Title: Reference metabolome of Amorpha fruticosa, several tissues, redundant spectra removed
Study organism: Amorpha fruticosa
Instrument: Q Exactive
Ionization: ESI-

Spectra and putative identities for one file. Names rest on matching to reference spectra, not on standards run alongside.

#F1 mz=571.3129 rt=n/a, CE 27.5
TOP [>70%]: 209.1185 [C12H17O3-]
HIGH [30-70%]: 59.0139 [C2H3O2-]
LOW [<10%]: 227.1292 [C12H19O4-], 210.1216, 171.1026 [C9H15O3-], 162.8395, 160.8415, 113.0244 [C5H5O3-], 101.0244 [C4H5O3-], 89.0245 [C3H5O3-], 73.0295 [C3H5O2-], 71.0139 [C3H3O2-], 61.9884
The ion is C29H47O11-. Estimated probability 0.97.

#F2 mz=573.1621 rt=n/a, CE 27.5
TOP [>70%]: 393.0980 [C22H17O7-], 217.0507 [C12H9O4-]
HIGH [30-70%]: 59.0139 [C2H3O2-]
MID [10-30%]: 411.1084 [C22H19O8-], 173.0608 [C11H9O2-], 149.0610 [C9H9O2-], 65.0033 [C4HO-]
LOW [<10%]: 513.3070, 394.1015, 189.0559 [C11H9O3-], 131.0504 [C9H7O-], 107.0503 [C7H7O-], 103.0555 [C8H7-], 89.0245 [C3H5O3-], 79.0553 [C6H7-], 71.0138 [C3H3O2-], 61.9884
C28H29O13-; most likely C28H30O13 as [M-H]-. No structure assigned. Estimated probability 0.78.

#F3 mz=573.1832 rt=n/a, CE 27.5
TOP [>70%]: 149.0457 [C5H9O5-]
HIGH [30-70%]: 193.0871 [C11H13O3-], 178.0637 [C10H10O3-•], 163.0402 [C9H7O3-]
MID [10-30%]: 89.0245 [C3H5O3-], 59.0138 [C2H3O2-]
LOW [<10%]: 131.0352 [C5H7O4-], 96.9602, 73.0296 [C3H5O2-], 71.0139 [C3H3O2-]
Level 4: C25H33O15-.

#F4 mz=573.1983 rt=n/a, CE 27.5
TOP [>70%]: 573.1977 [C29H33O12- (precursor)], 393.1346 [C23H21O6-]
HIGH [30-70%]: 161.0245 [C9H5O3-], 59.0138 [C2H3O2-]
MID [10-30%]: 363.0876 [C21H15O6-], 133.0297 [C8H5O2-], 101.0245 [C4H5O3-], 89.0245 [C3H5O3-], 71.0139 [C3H3O2-]
LOW [<10%]: 411.1447 [C23H23O7-], 394.1375, 378.1107, 201.0559 [C12H9O3-], 176.0480, 175.0765 [C11H11O2-], 157.0662 [C11H9O-], 119.0352 [C4H7O4-], 113.0247 [C5H5O3-], 85.0296 [C4H5O2-]
C29H33O12-; most likely C29H34O12 as [M-H]-. No structure assigned. Estimated probability 0.84.
Ranked candidates for C29H34O12 [M-H]-: 0.30 Dalpanol O-glucoside, COc1cc2c(cc1OC)C1C(=O)c3ccc4c(c3OC1CO2)CC(C(C)(C)OC1OC(CO)C(O)C(O)C1O)O4 | 0.70 something else

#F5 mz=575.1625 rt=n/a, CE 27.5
TOP [>70%]: 575.1616 [C24H31O16- (precursor)], 119.0504 [C8H7O-]
HIGH [30-70%]: 413.1088 [C18H21O11-], 267.0724 [C9H15O9-], 163.0403 [C9H7O3-], 96.9603
MID [10-30%]: 249.0615 [C9H13O8-], 145.0297 [C9H5O2-], 113.0247 [C5H5O3-], 99.0090 [C4H3O3-], 85.0296 [C4H5O2-], 75.0087 [C2H3O3-], 71.0139 [C3H3O2-], 59.0139 [C2H3O2-]
LOW [<10%]: 414.1097, 395.0966, 369.1169, 351.1071, 147.0453 [C9H7O2-], 125.0245 [C6H5O3-], 117.0347 [C8H5O-], 117.0195 [C4H5O4-], 95.0139 [C5H3O2-], 89.0245 [C3H5O3-], 87.0089 [C3H3O3-], 73.0294 [C3H5O2-], 72.9931 [C2HO3-], 69.9735
The ion is C24H31O16-. Estimated probability 1.00.

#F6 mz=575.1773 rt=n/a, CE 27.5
TOP [>70%]: 209.0608 [C14H9O2-]
MID [10-30%]: 165.0710 [C13H9-]
LOW [<10%]: 371.1138 [C20H19O7-], 210.0642
Best ion formula, uncertain: C28H31O13-. Estimated probability 0.84.

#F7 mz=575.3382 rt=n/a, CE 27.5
TOP [>70%]: 575.3382 [C36H47O6- (precursor)], 339.1603 [C21H23O4-]
HIGH [30-70%]: 295.1706 [C20H23O2-], 225.0923 [C15H13O2-]
MID [10-30%]: 293.1551 [C20H21O2-]
LOW [<10%]: 340.1640, 296.1733, 237.0924 [C16H13O2-], 235.0768 [C16H11O2-], 223.0768 [C15H11O2-]
C36H47O6-; most likely C36H48O6 as [M-H]-. No structure assigned. Estimated probability 0.95.

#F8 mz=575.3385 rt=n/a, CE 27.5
TOP [>70%]: 339.1603 [C21H23O4-]
HIGH [30-70%]: 295.1707 [C20H23O2-], 225.0922 [C15H13O2-]
LOW [<10%]: 575.3377 [C36H47O6- (precursor)], 340.1633, 237.0921 [C16H13O2-]
C36H47O6-; most likely C36H48O6 as [M-H]-. No structure assigned. Estimated probability 0.95.

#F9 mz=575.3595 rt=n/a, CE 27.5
TOP [>70%]: 575.3568 [C33H51O8- (precursor)], 277.2174 [C18H29O2-], 197.1185 [C11H17O3-]
HIGH [30-70%]: 179.1078 [C11H15O2-]
MID [10-30%]: 315.1454 [C15H23O7-], 241.1074, 161.0971 [C11H13O-]
LOW [<10%]: 339.1602, 297.1342 [C15H21O6-], 295.1704 [C20H23O2-], 278.2216, 223.0976 [C12H15O4-], 151.1130 [C10H15O-], 125.0973 [C8H13O-], 69.0346 [C4H5O-]
C33H51O8-; most likely C33H52O8 as [M-H]-. No structure assigned. Likely class: Glycerolipids. Estimated probability 0.96.

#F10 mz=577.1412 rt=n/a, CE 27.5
TOP [>70%]: 167.0352 [C8H7O4-]
HIGH [30-70%]: 329.0881 [C14H17O9-]
MID [10-30%]: 191.0351 [C10H7O4-], 123.0454 [C7H7O2-], 96.9602, 59.0139 [C2H3O2-]
LOW [<10%]: 371.0991 [C16H19O10-], 209.0459 [C10H9O5-], 152.0116, 125.0246 [C6H5O3-], 120.0126, 89.0245 [C3H5O3-], 85.0296 [C4H5O2-], 71.0139 [C3H3O2-]
C23H29O17-; most likely C23H30O17 as [M-H]-. No structure assigned. Likely class: Organooxygen compounds. Estimated probability 0.96.
Ranked candidates for C23H30O17 [M-H]-: 0.09 CC(=O)c1c(O)cc(OC2OC(COC(=O)CC(=O)O)C(O)C(O)C2O)cc1OC1OC(CO)C(O)C(O)C1O (in silico) | 0.04 CC(=O)c1c(O)cc(OC2OC(CO)C(O)C(O)C2O)cc1OC1OC(COC(=O)CC(=O)O)C(O)C(O)C1O (in silico) | 0.87 something else

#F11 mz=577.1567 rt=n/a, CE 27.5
TOP [>70%]: 577.1556 [C27H29O14- (precursor)]
HIGH [30-70%]: 269.0453 [C15H9O5-], 268.0378 [C15H8O5-•], 239.0350, 211.0402 [C13H7O3-]
MID [10-30%]: 240.0427 [C14H8O4-•]
LOW [<10%]: 241.0500 [C14H9O4-], 213.0558 [C13H9O3-], 212.0443, 137.0245 [C7H5O3-], 135.0088, 132.0220, 93.0348 [C6H5O-], 89.0246 [C3H5O3-], 71.0139 [C3H3O2-], 59.0139 [C2H3O2-]
C27H29O14-; most likely C27H30O14 as [M-H]-. No structure assigned. Likely class: Flavonoids. Estimated probability 0.97.

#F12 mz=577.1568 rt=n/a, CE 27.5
TOP [>70%]: 269.0456 [C15H9O5-]
HIGH [30-70%]: 577.1562 [C27H29O14- (precursor)]
MID [10-30%]: 268.0378 [C15H8O5-•]
LOW [<10%]: 270.0490
[M-H]- of Rhoifolin (C27H30O14); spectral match. CC1OC(OC2C(Oc3cc(O)c4c(=O)cc(-c5ccc(O)cc5)oc4c3)OC(CO)C(O)C2O)C(O)C(O)C1O Alternative with the same formula: CC1OC(Oc2ccc(-c3cc(=O)c4c(O)cc(OC5OC(CO)C(O)C(O)C5O)cc4o3)cc2)C(O)C(O)C1O. Belongs to Flavonoids.

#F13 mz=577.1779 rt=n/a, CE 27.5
TOP [>70%]: 577.1775 [C24H33O16- (precursor)], 152.0117 [C7H4O4-•]
HIGH [30-70%]: 429.1038 [C18H21O12-], 147.0665 [C6H11O4-], 108.0219 [C6H4O2-•]
MID [10-30%]: 447.1147 [C18H23O13-], 109.0300 [C6H5O2-], 101.0245 [C4H5O3-], 96.9602, 85.0296 [C4H5O2-]
LOW [<10%]: 533.1514 [C22H29O15-], 163.0401 [C9H7O3-], 125.0247 [C6H5O3-], 103.0403 [C4H7O3-], 89.0245 [C3H5O3-], 71.0139 [C3H3O2-], 59.0139 [C2H3O2-], 57.0345 [C3H5O-]
Best ion formula, uncertain: C24H33O16-. Estimated probability 0.66.

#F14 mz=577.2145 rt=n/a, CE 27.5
TOP [>70%]: 577.2137 [C25H37O15- (precursor)], 59.0139 [C2H3O2-]
HIGH [30-70%]: 429.1765 [C20H29O10-], 249.1134 [C14H17O4-], 205.1235 [C13H17O2-], 165.0405 [C5H9O6-], 101.0246 [C4H5O3-], 89.0246 [C3H5O3-], 71.0139 [C3H3O2-]
MID [10-30%]: 179.0565 [C6H11O6-], 161.1338 [C12H17-], 119.0352 [C4H7O4-], 113.0247 [C5H5O3-], 85.0295 [C4H5O2-], 75.0088 [C2H3O3-]
LOW [<10%]: 517.3055, 397.1491, 187.1125 [C13H15O-], 161.0457 [C6H9O5-], 147.0297 [C5H7O5-], 143.0345 [C6H7O4-], 129.0193 [C5H5O4-], 105.0194 [C3H5O4-], 99.0452 [C5H7O2-], 87.0086 [C3H3O3-], 83.0139 [C4H3O2-], 73.0295 [C3H5O2-], 55.0186 [C3H3O-]
C25H37O15-; most likely C25H38O15 as [M-H]-. No structure assigned. Estimated probability 0.98.

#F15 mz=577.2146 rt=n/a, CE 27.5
TOP [>70%]: 577.2144 [C25H37O15- (precursor)], 59.0139 [C2H3O2-]
HIGH [30-70%]: 429.1768 [C20H29O10-], 249.1131 [C14H17O4-], 205.1233 [C13H17O2-], 165.0406 [C5H9O6-], 101.0245 [C4H5O3-], 89.0245 [C3H5O3-], 71.0139 [C3H3O2-]
MID [10-30%]: 179.0563 [C6H11O6-], 161.1335 [C12H17-], 119.0351 [C4H7O4-], 113.0246 [C5H5O3-], 85.0295 [C4H5O2-], 75.0088 [C2H3O3-]
LOW [<10%]: 517.3019, 397.1502 [C19H25O9-], 161.0457 [C6H9O5-], 147.0301 [C5H7O5-], 143.0352 [C6H7O4-], 129.0196 [C5H5O4-], 105.0193 [C3H5O4-], 99.0452 [C5H7O2-], 96.9603, 87.0089 [C3H3O3-], 73.0295 [C3H5O2-], 72.9930 [C2HO3-], 55.0188 [C3H3O-]
C25H37O15-; most likely C25H38O15 as [M-H]-. No structure assigned. Estimated probability 0.98.

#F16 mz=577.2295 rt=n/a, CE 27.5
TOP [>70%]: 355.1555 [C21H23O5-], 59.0139 [C2H3O2-]
MID [10-30%]: 311.1654 [C20H23O3-], 293.1554 [C20H21O2-], 207.1030 [C12H15O3-]
LOW [<10%]: 356.1582, 309.1502 [C20H21O3-], 241.1240 [C16H17O2-], 237.0922 [C16H13O2-]
Best ion formula, uncertain: C29H37O12-. Estimated probability 0.78.

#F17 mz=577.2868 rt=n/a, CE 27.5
TOP [>70%]: 577.2859 [C27H45O13- (precursor)]
MID [10-30%]: 327.2177 [C18H31O5-], 211.1341 [C12H19O3-], 113.0246 [C5H5O3-], 85.0296 [C4H5O2-], 75.0088 [C2H3O3-], 71.0139 [C3H3O2-], 59.0138 [C2H3O2-]
LOW [<10%]: 559.2736, 291.1964 [C18H27O3-], 249.0619 [C9H13O8-], 229.1445 [C12H21O4-], 221.1177 [C13H17O3-], 183.1390 [C11H19O2-], 175.0254 [C6H7O6-], 171.1032 [C9H15O3-], 137.0247 [C7H5O3-], 117.0190 [C4H5O4-], 101.0244 [C4H5O3-], 99.0089 [C4H3O3-], 97.0661 [C6H9O-], 95.0139 [C5H3O2-], 93.0347 [C6H5O-], 89.0246 [C3H5O3-], 87.0090 [C3H3O3-], 73.0295 [C3H5O2-], 72.9932 [C2HO3-], 57.0345 [C3H5O-]
The ion is C27H45O13-. Estimated probability 1.00.

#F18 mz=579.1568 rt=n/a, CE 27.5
TOP [>70%]: 417.1039 [C17H21O12-]
HIGH [30-70%]: 579.1566 [C23H31O17- (precursor)], 249.0619 [C9H13O8-], 167.0351 [C8H7O4-]
MID [10-30%]: 399.0936 [C17H19O11-], 152.0116 [C7H4O4-•], 123.0453 [C7H7O2-], 113.0246 [C5H5O3-], 108.0219 [C6H4O2-•], 99.0089 [C4H3O3-], 85.0296 [C4H5O2-], 75.0088 [C2H3O3-], 71.0139 [C3H3O2-], 59.0139 [C2H3O2-]
LOW [<10%]: 418.1085, 267.0723 [C9H15O9-], 153.0197 [C7H5O4-], 109.0300 [C6H5O2-], 96.9603, 95.0139 [C5H3O2-], 89.0244 [C3H5O3-], 87.0088 [C3H3O3-], 72.9931 [C2HO3-]
The ion is C23H31O17-. Estimated probability 1.00.

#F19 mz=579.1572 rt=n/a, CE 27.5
TOP [>70%]: 417.1033 [C17H21O12-]
HIGH [30-70%]: 579.1563 [C23H31O17- (precursor)], 249.0616 [C9H13O8-], 167.0350 [C8H7O4-]
MID [10-30%]: 399.0937 [C17H19O11-], 153.0197 [C7H5O4-], 152.0118 [C7H4O4-•], 123.0453 [C7H7O2-], 113.0246 [C5H5O3-], 108.0219 [C6H4O2-•], 99.0090 [C4H3O3-], 96.9601, 85.0296 [C4H5O2-], 75.0088 [C2H3O3-], 71.0139 [C3H3O2-], 59.0139 [C2H3O2-]
LOW [<10%]: 418.1066, 267.0717 [C9H15O9-], 111.0088 [C5H3O3-], 95.0140 [C5H3O2-], 89.0246 [C3H5O3-], 87.0088 [C3H3O3-], 72.9932 [C2HO3-]
The ion is C23H31O17-. Estimated probability 1.00.

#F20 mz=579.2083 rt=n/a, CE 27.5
TOP [>70%]: 213.0922 [C14H13O2-]
MID [10-30%]: 403.1973, 59.0138 [C2H3O2-]
LOW [<10%]: 537.3276, 519.3179, 361.1868 [C17H29O8-], 357.1347 [C20H21O6-], 214.0960, 122.0374, 101.0245 [C4H5O3-], 85.0295 [C4H5O2-], 71.0139 [C3H3O2-]
C28H35O13-; most likely C28H36O13 as [M-H]-. No structure assigned. Estimated probability 0.97.

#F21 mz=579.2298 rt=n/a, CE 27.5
TOP [>70%]: 431.1915, 59.0139 [C2H3O2-]
HIGH [30-70%]: 579.2300 [C25H39O15- (precursor)], 519.3179, 251.1290 [C14H19O4-], 207.1391 [C13H19O2-], 89.0245 [C3H5O3-], 71.0139 [C3H3O2-]
MID [10-30%]: 537.3284, 383.0772, 285.0399 [C15H9O6-], 165.0408 [C5H9O6-], 113.0246 [C5H5O3-], 101.0246 [C4H5O3-], 99.0453 [C5H7O2-], 85.0296 [C4H5O2-], 75.0088 [C2H3O3-]
LOW [<10%]: 432.1934, 313.1071, 300.0283, 281.0457 [C16H9O5-], 245.1761 [C13H25O4-], 195.0513 [C6H11O7-], 147.0454 [C9H7O2-], 119.0353 [C4H7O4-], 96.9602, 87.0089 [C3H3O3-], 57.0346 [C3H5O-]
C25H39O15-; most likely C25H40O15 as [M-H]-. No structure assigned. Estimated probability 0.97.

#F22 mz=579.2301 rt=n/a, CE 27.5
TOP [>70%]: 579.2296 [C25H39O15- (precursor)], 431.1920 [C20H31O10-], 251.1290 [C14H19O4-], 59.0139 [C2H3O2-]
HIGH [30-70%]: 519.3168, 207.1392 [C13H19O2-], 165.0406 [C5H9O6-], 71.0139 [C3H3O2-]
MID [10-30%]: 537.3296, 519.2432, 113.0246 [C5H5O3-], 101.0246 [C4H5O3-], 99.0453 [C5H7O2-], 89.0245 [C3H5O3-], 85.0296 [C4H5O2-], 75.0088 [C2H3O3-], 73.0295 [C3H5O2-]
LOW [<10%]: 432.1949, 245.1759 [C13H25O4-], 189.1293 [C13H17O-], 161.0455 [C6H9O5-], 119.0353 [C4H7O4-], 105.0193 [C3H5O4-], 95.0143 [C5H3O2-], 87.0088 [C3H3O3-], 83.0140 [C4H3O2-], 57.0345 [C3H5O-], 55.0188 [C3H3O-]
C25H39O15-; most likely C25H40O15 as [M-H]-. No structure assigned. Estimated probability 0.99.
